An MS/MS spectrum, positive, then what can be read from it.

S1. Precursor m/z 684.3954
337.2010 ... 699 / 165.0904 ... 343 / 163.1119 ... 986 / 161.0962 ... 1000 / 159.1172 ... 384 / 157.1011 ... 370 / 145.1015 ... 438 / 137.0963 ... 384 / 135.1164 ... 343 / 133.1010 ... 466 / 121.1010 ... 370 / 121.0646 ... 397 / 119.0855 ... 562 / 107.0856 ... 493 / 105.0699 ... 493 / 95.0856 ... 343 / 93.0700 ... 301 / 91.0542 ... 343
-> Ion formula probably C35H58NO12+.
Annotated peaks: 91.0542 C7H7+ | 93.0700 C7H9+ | 95.0856 C7H11+ | 105.0699 C8H9+ | 107.0856 C8H11+ | 119.0855 C9H11+ | 121.0646 C8H9O+ | 121.1010 C9H13+ | 133.1010 C10H13+ | 135.1164 C10H15+ | 137.0963 C9H13O+ | 145.1015 C11H13+ | 157.1011 C12H13+ | 159.1172 C12H15+ | 161.0962 C11H13O+ | 163.1119 C11H15O+ | 165.0904 C10H13O2+ | 337.2010 C19H29O5+
